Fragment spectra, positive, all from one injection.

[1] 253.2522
peaks = [(55.0547, 71, "C4H7+"), (57.0340, 120, "C3H5O+"), (57.0703, 161, "C4H9+"), (67.0545, 131, "C5H7+"), (69.0702, 175, "C5H9+"), (71.0494, 75, "C4H7O+"), (71.0858, 1000, "C5H11+"), (73.0653, 13), (81.0700, 335, "C6H9+"), (83.0855, 305, "C6H11+"), (85.0647, 98, "C5H9O+"), (85.1011, 112, "C6H13+"), (95.0854, 435, "C7H11+"), (97.1011, 198, "C7H13+"), (99.0804, 712, "C6H11O+"), (100.0839, 21), (101.0957, 16), (109.1011, 309, "C8H13+"), (110.1041, 21), (111.1169, 55, "C8H15+"), (113.0960, 71, "C7H13O+"), (115.1113, 42, "C7H15O+"), (123.0416, 30), (123.1166, 128, "C9H15+"), (125.1333, 13), (127.1113, 73, "C8H15O+"), (137.1323, 101, "C10H17+"), (141.1269, 20), (151.1482, 104, "C11H19+"), (155.1426, 16), (165.1634, 65, "C12H21+"), (179.0678, 23), (179.1796, 20), (195.0995, 26), (235.2417, 112, "C17H31+"), (253.2525, 195, "precursor")]
Assignment: Composition C17H33O+; not identified further. Estimated probability 1.00. Eluted at 7.0 min.

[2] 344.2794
peaks = [(57.0704, 42, "C4H9+"), (69.0703, 115, "C5H9+"), (76.0395, 1000, "C2H6NO2+"), (81.0699, 108, "C6H9+"), (83.0855, 85, "C6H11+"), (86.8710, 44), (90.0551, 141, "C3H8NO2+"), (95.0854, 111, "C7H11+"), (97.1007, 92, "C7H13+"), (109.1014, 83, "C8H13+"), (111.1169, 54, "C8H15+"), (121.1006, 101, "C9H13+"), (123.0414, 78), (135.1167, 72, "C10H15+"), (149.1325, 70, "C11H17+"), (214.9495, 45), (233.2265, 49, "C17H29+"), (270.7651, 43), (326.2679, 272, "C19H36NO3+")]
Assignment: Composition C19H38NO4+; not identified further. Class: Carboxylic acids and derivatives. Estimated probability 1.00. Eluted at 6.7 min.

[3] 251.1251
peaks = [(53.9349, 42), (89.0682, 58), (117.9655, 62), (193.0834, 942, "C9H14NaO3+"), (251.1254, 1000, "precursor")]
Assignment: Composition C12H20NaO4+; not identified further. Estimated probability 0.94. Eluted at 7.1 min.

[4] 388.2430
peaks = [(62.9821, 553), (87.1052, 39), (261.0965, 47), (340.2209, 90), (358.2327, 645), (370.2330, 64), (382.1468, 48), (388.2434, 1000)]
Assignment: Not annotated. Eluted at 6.9 min.

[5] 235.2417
peaks = [(55.0548, 89, "C4H7+"), (57.0704, 80, "C4H9+"), (67.0545, 520, "C5H7+"), (69.0703, 156, "C5H9+"), (81.0700, 862, "C6H9+"), (83.0856, 166, "C6H11+"), (91.8672, 86), (95.0855, 1000, "C7H11+"), (96.0887, 60), (97.1010, 136, "C7H13+"), (103.9582, 53), (109.1012, 625, "C8H13+"), (123.1167, 251, "C9H15+"), (137.1324, 244, "C10H17+"), (151.1482, 185, "C11H19+"), (155.8883, 63), (165.1631, 93, "C12H21+"), (180.8996, 63), (189.0425, 124), (207.8684, 56), (207.9107, 61), (235.2418, 381, "precursor")]
Assignment: Composition C17H31+; not identified further. Estimated probability 1.00. Eluted at 7.0 min.
Candidates, with the chance of each: heptadeca-8,10-dien-7-ol, CCCCCCC=CC=CC(O)CCCCCC as [M+H-H2O]+, p=7%; heptadeca-9,11-dien-8-ol, CCCCCC=CC=CC(O)CCCCCCC as [M+H-H2O]+, p=7%; heptadeca-7,9-dien-6-ol, CCCCCCCC=CC=CC(O)CCCCC as [M+H-H2O]+, p=7%; 3Z,6Z,9Z-Heptadecatriene, CCC=CCC=CCC=CCCCCCCC as [M+H]+, p=7%; something else, p=72%

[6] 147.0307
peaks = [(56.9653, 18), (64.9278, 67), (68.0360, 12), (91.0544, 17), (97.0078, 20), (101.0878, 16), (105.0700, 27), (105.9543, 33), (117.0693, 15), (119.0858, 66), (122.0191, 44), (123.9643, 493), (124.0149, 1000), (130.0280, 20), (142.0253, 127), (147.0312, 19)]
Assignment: Not annotated. Eluted at 7.0 min.

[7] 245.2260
peaks = [(55.0545, 38, "C4H7+"), (57.0702, 56, "C4H9+"), (67.0545, 85, "C5H7+"), (69.0701, 57, "C5H9+"), (69.8991, 25), (71.0185, 28), (71.0859, 33, "C5H11+"), (79.0543, 78, "C6H7+"), (81.0699, 184, "C6H9+"), (83.0857, 40, "C6H11+"), (91.0542, 79, "C7H7+"), (93.0698, 85, "C7H9+"), (95.0853, 206, "C7H11+"), (105.0697, 106, "C8H9+"), (107.0854, 122, "C8H11+"), (109.1011, 76, "C8H13+"), (119.0855, 134, "C9H11+"), (121.1011, 183, "C9H13+"), (123.1173, 36, "C9H15+"), (133.1010, 269, "C10H13+"), (135.1165, 100, "C10H15+"), (137.1327, 40, "C10H17+"), (147.1165, 234, "C11H15+"), (149.1325, 93, "C11H17+"), (161.1322, 270, "C12H17+"), (163.1480, 128, "C12H19+"), (166.9277, 27), (175.1479, 181, "C13H19+"), (189.1640, 68, "C14H21+"), (203.1802, 45, "C15H23+"), (245.2263, 1000, "precursor")]
Assignment: Composition C18H29+; not identified further. Estimated probability 1.00. Eluted at 7.0 min.

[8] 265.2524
peaks = [(55.0547, 241, "C4H7+"), (57.0703, 222, "C4H9+"), (67.0545, 248, "C5H7+"), (69.0702, 673, "C5H9+"), (71.0494, 54, "C4H7O+"), (71.0859, 153, "C5H11+"), (79.0544, 112, "C6H7+"), (81.0700, 462, "C6H9+"), (83.0856, 559, "C6H11+"), (85.0647, 80, "C5H9O+"), (85.1011, 83, "C6H13+"), (93.0699, 193, "C7H9+"), (95.0855, 601, "C7H11+"), (97.0647, 93, "C6H9O+"), (97.1011, 521, "C7H13+"), (99.0801, 48, "C6H11O+"), (107.0855, 268, "C8H11+"), (109.1010, 411, "C8H13+"), (111.0801, 90, "C7H11O+"), (111.1168, 260, "C8H15+"), (121.1011, 358, "C9H13+"), (123.1167, 150, "C9H15+"), (125.1331, 46, "C9H17+"), (135.1167, 367, "C10H15+"), (137.1322, 98, "C10H17+"), (149.1322, 306, "C11H17+"), (151.1481, 75, "C11H19+"), (153.1270, 39, "C10H17O+"), (163.1476, 135, "C12H19+"), (165.1636, 77, "C12H21+"), (177.1636, 126, "C13H21+"), (191.1792, 58, "C14H23+"), (205.1947, 63), (247.2417, 552, "C18H31+"), (248.2457, 45), (265.2523, 1000, "precursor")]
Assignment: [M+H-H2O]+ of FA 18:1, C18H34O2; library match, given at the level the spectrum supports. The chain is known only by its carbons and double bonds. Eluted at 6.8 min.

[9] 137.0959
peaks = [(55.9348, 166), (67.0546, 266, "C5H7+"), (81.0700, 515, "C6H9+"), (88.9684, 67), (91.0548, 50, "C7H7+"), (95.0855, 644, "C7H11+"), (107.0846, 51, "C8H11+"), (109.0648, 79, "C7H9O+"), (109.1012, 260, "C8H13+"), (128.9506, 297), (137.0959, 1000, "precursor")]
Assignment: Composition C9H13O+; not identified further. Estimated probability 1.00. Eluted at 7.1 min.

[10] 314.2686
peaks = [(55.0547, 24, "C4H7+"), (57.0703, 172, "C4H9+"), (67.0544, 35, "C5H7+"), (69.0703, 39, "C5H9+"), (71.0857, 119, "C5H11+"), (76.0395, 1000, "C2H6NO2+"), (81.0701, 64, "C6H9+"), (83.0855, 88, "C6H11+"), (85.1012, 107, "C6H13+"), (95.0855, 140, "C7H11+"), (97.1013, 23, "C7H13+"), (109.1014, 30, "C8H13+"), (123.1165, 29, "C9H15+"), (216.2321, 31), (239.2365, 41)]
Assignment: Neutral formula C18H35NO3 ([M+H]+); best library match N-palmitoylglycine, SMILES CCCCCCCCCCCCCCCC(=O)NCC(=O)O. Chain, branch and double-bond positions are not determined. Belongs to Carboxylic acids and derivatives. Eluted at 7.2 min.

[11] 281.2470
peaks = [(55.0547, 296, "C4H7+"), (57.0339, 372, "C3H5O+"), (57.0703, 314, "C4H9+"), (67.0545, 540, "C5H7+"), (69.0702, 816, "C5H9+"), (71.0494, 136, "C4H7O+"), (71.0858, 398, "C5H11+"), (79.0543, 105, "C6H7+"), (81.0700, 856, "C6H9+"), (83.0856, 782, "C6H11+"), (85.0648, 221, "C5H9O+"), (93.0698, 212, "C7H9+"), (95.0855, 1000, "C7H11+"), (97.0648, 64, "C6H9O+"), (97.1011, 640, "C7H13+"), (99.0804, 305, "C6H11O+"), (107.0852, 180, "C8H11+"), (109.1011, 696, "C8H13+"), (111.0805, 70, "C7H11O+"), (111.1167, 228, "C8H15+"), (119.0854, 86, "C9H11+"), (121.1010, 201, "C9H13+"), (123.1168, 356, "C9H15+"), (133.1012, 130, "C10H13+"), (135.1166, 194, "C10H15+"), (137.1324, 130, "C10H17+"), (147.1167, 149, "C11H15+"), (149.1326, 222, "C11H17+"), (151.1482, 72, "C11H19+"), (161.1323, 100), (163.1477, 159, "C12H19+"), (175.1480, 78), (235.2426, 67, "C17H31+"), (245.2260, 175, "C18H29+"), (263.2367, 180, "C18H31O+"), (281.2473, 276, "precursor")]
Assignment: Composition C18H33O2+; not identified further. Class: Fatty Acyls. Estimated probability 1.00. Eluted at 7.0 min.

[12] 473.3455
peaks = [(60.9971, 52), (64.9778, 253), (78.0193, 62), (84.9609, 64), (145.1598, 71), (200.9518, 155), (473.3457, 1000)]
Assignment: Not annotated. Eluted at 7.1 min.

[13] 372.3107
peaks = [(55.0289, 13), (57.0703, 49, "C4H9+"), (60.0219, 17), (60.0448, 311, "C2H6NO+"), (69.0702, 14), (71.0858, 47), (81.0699, 34), (83.0857, 20), (85.1012, 31, "C6H13+"), (88.0394, 116, "C3H6NO2+"), (92.0058, 16), (95.0856, 45), (97.1011, 17), (106.0498, 1000, "C3H8NO3+"), (123.1173, 18), (150.0850, 16), (354.3034, 16)]
Assignment: Neutral formula C21H41NO4 ([M+H]+); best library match Ser-C18:0, SMILES C(CC)CCCCCCCCCCCCCCC(=O)NC(CO)C(=O)O. Chain, branch and double-bond positions are not determined. Eluted at 7.6 min.

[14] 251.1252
peaks = [(109.9530, 55), (114.9762, 47), (123.0414, 59, "C5H8NaO2+"), (146.9464, 53), (193.0833, 997, "C9H14NaO3+"), (251.1253, 1000, "precursor")]
Assignment: Composition C12H20NaO4+; not identified further. Estimated probability 0.97. Eluted at 7.6 min.

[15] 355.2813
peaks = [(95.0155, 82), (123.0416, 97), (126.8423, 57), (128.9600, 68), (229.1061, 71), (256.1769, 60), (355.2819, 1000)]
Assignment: Unassigned. Eluted at 7.5 min.

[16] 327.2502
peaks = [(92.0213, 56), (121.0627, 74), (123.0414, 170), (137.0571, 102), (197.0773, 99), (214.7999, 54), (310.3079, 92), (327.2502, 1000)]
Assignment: No annotation. Eluted at 6.7 min.

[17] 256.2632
peaks = [(57.0703, 51, "C4H9+"), (71.0857, 25, "C5H11+"), (74.0602, 24, "C3H8NO+"), (88.0758, 156, "C4H10NO+"), (102.0911, 63, "C5H12NO+"), (137.0960, 39), (140.0681, 59), (256.2634, 1000, "precursor")]
Assignment: Palmitamide, CCCCCCCCCCCCCCCC(N)=O or a close isomer (C16H33NO, [M+H]+). Class: Fatty Acyls. Estimated probability 0.93. Eluted at 7.5 min.
Candidates for C16H33NO [M+H]+, with the chance of each: Palmitamide, CCCCCCCCCCCCCCCC(N)=O, p=93%; something else, p=7%

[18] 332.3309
peaks = [(58.0655, 164, "C3H8N+"), (74.0842, 63), (91.0542, 514, "C7H7+"), (113.0578, 74), (240.2686, 245, "C16H34N+"), (332.3313, 1000, "precursor")]
Assignment: Benzyl-dimethyl-tetradecylammonium, CCCCCCCCCCCCCC[N+](C)(C)Cc1ccccc1 or a close isomer (C23H42N, [M]+). Class: Benzene and substituted derivatives. Estimated probability 0.95. Eluted at 7.1 min.
Candidates for C23H42N [M]+, with the chance of each: Benzyl-dimethyl-tetradecylammonium, CCCCCCCCCCCCCC[N+](C)(C)Cc1ccccc1, p=95%; something else, p=5%

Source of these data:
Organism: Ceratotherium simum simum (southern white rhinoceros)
Mass spectrometer: Q Exactive
Preparation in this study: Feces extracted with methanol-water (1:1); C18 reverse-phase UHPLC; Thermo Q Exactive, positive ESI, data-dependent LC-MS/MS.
Run details: setting: zoo; method: C18 reverse phase, positive ESI, Q Exactive; extract: methanol-water (1:1); latitude and longitude as deposited: 32.88 N, 117.23 W; sex: female; health: healthy; material: feces
Title: SD Zoo - Rhino fecal samples 2019
Keywords: Rhino, fecal
